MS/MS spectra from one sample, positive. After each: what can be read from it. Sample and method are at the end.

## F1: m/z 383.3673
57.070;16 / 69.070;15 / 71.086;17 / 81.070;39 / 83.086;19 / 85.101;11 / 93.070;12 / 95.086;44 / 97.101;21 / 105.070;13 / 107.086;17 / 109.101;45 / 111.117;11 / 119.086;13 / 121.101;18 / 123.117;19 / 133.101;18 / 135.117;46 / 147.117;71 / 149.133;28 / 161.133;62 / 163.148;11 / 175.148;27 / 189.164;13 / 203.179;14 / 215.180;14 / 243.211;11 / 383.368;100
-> Ion formula C28H47+; adduct and structure open. (p = 1.00). RT 645 s.
Candidates, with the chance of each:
  30% Campesterol, CC(C)C(C)CCC(C)C1CCC2C3CC=C4CC(O)CCC4(C)C3CCC12C as [M+H-H2O]+
  4% 6alpha-hydroxycampestanol, CC(C)C(C)CCC(C)C1CCC2C3CC(O)C4CC(O)CCC4(C)C3CCC12C as [M+H-2H2O]+
  66% other

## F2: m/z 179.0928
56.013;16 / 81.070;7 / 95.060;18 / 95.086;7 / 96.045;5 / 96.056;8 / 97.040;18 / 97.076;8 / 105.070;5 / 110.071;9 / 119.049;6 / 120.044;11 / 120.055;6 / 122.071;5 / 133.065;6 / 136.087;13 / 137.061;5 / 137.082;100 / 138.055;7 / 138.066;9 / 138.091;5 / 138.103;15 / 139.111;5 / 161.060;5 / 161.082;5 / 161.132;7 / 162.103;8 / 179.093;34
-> Ion formula C8H11N4O+; adduct and structure open. (p = 0.97). RT 645 s.
Candidates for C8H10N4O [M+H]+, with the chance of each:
  15% 5-methyl-3-[(5-methylpyrazol-1-yl)methyl]-1,2,4-oxadiazole, Cc1nc(Cn2nccc2C)no1
  5% 5-methyl-3-[(3-methylpyrazol-1-yl)methyl]-1,2,4-oxadiazole, Cc1ccn(Cc2noc(C)n2)n1
  80% other

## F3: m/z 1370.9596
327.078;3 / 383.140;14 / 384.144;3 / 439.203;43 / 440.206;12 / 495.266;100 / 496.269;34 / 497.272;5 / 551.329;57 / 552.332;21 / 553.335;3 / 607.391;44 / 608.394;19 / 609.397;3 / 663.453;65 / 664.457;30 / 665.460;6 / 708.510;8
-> No confident match or formula. RT 674 s.

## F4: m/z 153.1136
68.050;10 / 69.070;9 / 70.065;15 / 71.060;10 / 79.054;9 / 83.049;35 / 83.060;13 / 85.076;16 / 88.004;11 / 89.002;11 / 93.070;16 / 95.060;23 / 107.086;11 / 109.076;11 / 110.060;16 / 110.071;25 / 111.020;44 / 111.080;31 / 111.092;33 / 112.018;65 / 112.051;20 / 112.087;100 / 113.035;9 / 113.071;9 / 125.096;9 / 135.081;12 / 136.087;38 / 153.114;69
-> Ion formula C7H13N4+; adduct and structure open. (p = 0.97). RT 661 s.

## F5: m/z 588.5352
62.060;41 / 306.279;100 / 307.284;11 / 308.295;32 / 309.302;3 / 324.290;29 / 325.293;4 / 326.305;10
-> C38H70NO3+; most likely C38H69NO3 as [M+H]+. No structure assigned. Class: Fatty Acyls. (p = 0.92). RT 681 s.
Candidates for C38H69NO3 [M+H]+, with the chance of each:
  19% CCCCCC=CCC=CCCCCCCCC(=O)NCCOC(=O)CCCCCCCC=CCCCCCCCC (in silico)
  81% other

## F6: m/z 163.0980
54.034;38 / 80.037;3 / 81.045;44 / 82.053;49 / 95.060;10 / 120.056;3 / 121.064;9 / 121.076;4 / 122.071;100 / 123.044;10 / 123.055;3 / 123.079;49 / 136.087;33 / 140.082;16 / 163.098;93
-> Ion formula C8H11N4+; adduct and structure open. (p = 1.00). RT 670 s.

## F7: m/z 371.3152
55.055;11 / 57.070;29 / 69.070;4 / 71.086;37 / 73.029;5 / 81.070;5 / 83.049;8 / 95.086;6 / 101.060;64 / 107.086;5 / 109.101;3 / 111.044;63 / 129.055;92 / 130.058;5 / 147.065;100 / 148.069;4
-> [M+H]+ of C22H42O4. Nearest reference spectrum Di(2-ethylhexyl) adipate, CCCCC(CC)COC(=O)CCCCC(=O)OCC(CC)CCCC; the fit is partial, so an isomer is as likely. RT 670 s.

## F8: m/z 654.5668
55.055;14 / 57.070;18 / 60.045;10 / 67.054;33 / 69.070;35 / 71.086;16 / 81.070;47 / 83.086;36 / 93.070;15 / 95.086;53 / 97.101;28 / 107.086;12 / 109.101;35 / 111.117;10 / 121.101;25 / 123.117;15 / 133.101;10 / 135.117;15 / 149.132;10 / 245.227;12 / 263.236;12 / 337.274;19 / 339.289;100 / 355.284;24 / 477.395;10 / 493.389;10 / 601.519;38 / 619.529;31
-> Ion formula C39H76NO6+; adduct and structure open. (p = 0.96). RT 656 s.

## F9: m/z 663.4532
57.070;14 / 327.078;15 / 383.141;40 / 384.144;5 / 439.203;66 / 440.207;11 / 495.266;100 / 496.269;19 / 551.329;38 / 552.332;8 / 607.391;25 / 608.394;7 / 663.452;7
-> Neutral formula C42H63O4P ([M+H]+); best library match Tris(2,4-di-tert-butylphenyl)phosphate, SMILES CC(C)(C)c1ccc(OP(=O)(Oc2ccc(C(C)(C)C)cc2C(C)(C)C)Oc2ccc(C(C)(C)C)cc2C(C)(C)C)c(C(C)(C)C)c1. Isomers are not excluded. RT 669 s.

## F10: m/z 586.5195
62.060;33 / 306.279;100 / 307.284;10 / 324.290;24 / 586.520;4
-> C38H68NO3+; most likely C38H67NO3 as [M+H]+. No structure assigned. (p = 0.92). RT 647 s.
Candidates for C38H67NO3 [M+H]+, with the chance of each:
  17% CCCCCC=CCC=CCCCCCCCC(=O)NCCOC(=O)CCCCCCCC=CCC=CCCCCC (in silico)
  14% CCCCCC=CCC=CCCCCCCCC(=O)N(CCO)C(=O)CCCCCCCC=CCC=CCCCCC
  69% other

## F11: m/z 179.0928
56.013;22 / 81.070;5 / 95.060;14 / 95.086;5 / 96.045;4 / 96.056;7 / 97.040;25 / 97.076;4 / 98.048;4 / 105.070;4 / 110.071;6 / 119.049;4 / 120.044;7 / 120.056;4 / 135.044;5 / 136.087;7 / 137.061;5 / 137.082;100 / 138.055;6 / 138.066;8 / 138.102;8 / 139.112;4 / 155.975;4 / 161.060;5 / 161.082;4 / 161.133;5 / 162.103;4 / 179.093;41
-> Ion formula C8H11N4O+; adduct and structure open. (p = 0.97). RT 678 s.

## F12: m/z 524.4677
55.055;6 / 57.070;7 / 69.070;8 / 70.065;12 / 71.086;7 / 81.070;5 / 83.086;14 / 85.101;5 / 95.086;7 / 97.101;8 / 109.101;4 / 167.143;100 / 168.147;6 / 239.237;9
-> Level 4: C32H62NO4+. RT 641 s.

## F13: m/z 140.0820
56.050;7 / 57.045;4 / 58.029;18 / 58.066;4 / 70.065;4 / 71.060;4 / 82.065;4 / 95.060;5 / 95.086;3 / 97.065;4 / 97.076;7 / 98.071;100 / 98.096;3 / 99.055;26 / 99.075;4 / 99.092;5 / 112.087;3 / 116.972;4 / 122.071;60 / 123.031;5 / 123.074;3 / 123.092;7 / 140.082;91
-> C6H10N3O+; most likely C6H9N3O as [M+H]+. No structure assigned. (p = 0.84). RT 641 s.

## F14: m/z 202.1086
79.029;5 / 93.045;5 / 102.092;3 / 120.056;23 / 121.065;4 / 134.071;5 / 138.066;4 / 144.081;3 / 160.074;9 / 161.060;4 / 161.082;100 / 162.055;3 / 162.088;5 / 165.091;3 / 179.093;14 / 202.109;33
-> Ion formula C10H12N5+; adduct and structure open. (p = 0.99). RT 682 s.

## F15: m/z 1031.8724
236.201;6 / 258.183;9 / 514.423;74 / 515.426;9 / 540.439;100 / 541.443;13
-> Unassigned. RT 646 s.

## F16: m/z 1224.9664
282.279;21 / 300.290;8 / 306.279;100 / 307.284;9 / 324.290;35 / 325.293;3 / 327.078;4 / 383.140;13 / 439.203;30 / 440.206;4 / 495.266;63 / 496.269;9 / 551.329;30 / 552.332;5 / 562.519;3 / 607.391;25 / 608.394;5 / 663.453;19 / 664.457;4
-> Unknown. RT 678 s.

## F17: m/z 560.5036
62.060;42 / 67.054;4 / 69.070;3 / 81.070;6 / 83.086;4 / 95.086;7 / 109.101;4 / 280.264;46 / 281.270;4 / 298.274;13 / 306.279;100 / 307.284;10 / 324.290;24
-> Best ion formula, uncertain: C36H66NO3+. (p = 0.59). RT 643 s.

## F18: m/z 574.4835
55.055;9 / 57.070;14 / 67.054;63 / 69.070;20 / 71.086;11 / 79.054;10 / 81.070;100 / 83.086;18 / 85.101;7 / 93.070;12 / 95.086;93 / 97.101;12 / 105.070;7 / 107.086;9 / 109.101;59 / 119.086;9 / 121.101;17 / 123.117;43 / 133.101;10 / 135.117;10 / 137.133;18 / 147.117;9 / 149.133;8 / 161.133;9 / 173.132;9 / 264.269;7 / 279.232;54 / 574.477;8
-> Ion formula C36H64NO4+; adduct and structure open. (p = 0.97). RT 654 s.

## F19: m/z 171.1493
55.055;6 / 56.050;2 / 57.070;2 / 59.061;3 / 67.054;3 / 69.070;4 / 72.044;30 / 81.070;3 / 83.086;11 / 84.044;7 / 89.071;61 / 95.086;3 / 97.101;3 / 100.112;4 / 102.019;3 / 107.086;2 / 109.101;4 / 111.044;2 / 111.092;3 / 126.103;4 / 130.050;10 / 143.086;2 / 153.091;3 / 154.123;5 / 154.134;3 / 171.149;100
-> C9H19N2O+; most likely C9H18N2O as [M+H]+. No structure assigned. (p = 0.92). RT 644 s.
Candidates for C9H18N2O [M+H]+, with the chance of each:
  14% 3-Cyclohexyl-1,1-dimethylurea, CN(C)C(=O)NC1CCCCC1
  86% other

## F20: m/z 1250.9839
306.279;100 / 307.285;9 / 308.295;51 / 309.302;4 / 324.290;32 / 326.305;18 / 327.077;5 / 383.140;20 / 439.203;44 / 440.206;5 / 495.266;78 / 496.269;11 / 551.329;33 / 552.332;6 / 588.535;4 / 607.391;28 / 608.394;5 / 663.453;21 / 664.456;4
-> Unknown. RT 679 s.

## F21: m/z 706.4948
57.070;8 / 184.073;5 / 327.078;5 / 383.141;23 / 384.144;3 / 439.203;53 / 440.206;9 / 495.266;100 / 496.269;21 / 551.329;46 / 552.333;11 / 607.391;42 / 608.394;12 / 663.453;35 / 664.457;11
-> Not annotated. RT 682 s.

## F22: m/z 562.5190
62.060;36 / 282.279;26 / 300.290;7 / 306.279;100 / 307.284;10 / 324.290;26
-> C36H68NO3+; most likely C36H67NO3 as [M+H]+. No structure assigned. Class: Fatty Acyls. (p = 0.78). RT 677 s.
Candidates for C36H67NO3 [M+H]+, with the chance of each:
  15% CCCCCC=CCC=CCCCCCCCC(=O)NCCOC(=O)CCCCCCCCCCCCCCC (in silico)
  7% N-hexadecanoyl-N-(2-hydroxyethyl)octadeca-9,12-dienamide, CCCCCC=CCC=CCCCCCCCC(=O)N(CCO)C(=O)CCCCCCCCCCCCCCC
  6% 2-(hexadecanoylamino)ethyl (9Z,12Z)-octadeca-9,12-dienoate, CCCCCC=CCC=CCCCCCCCC(=O)OCCNC(=O)CCCCCCCCCCCCCCC
  72% other

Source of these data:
Source given for the study: Alternaria
Mass spectrometer: Q Exactive
Method: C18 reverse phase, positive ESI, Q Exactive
Extract: ethyl acetate
Material: fungal culture extract
Time: 3 weeks
Title: Chemical and Genetic Fungal Diversity
Tags: LCMS, ALTERNARIA
Repository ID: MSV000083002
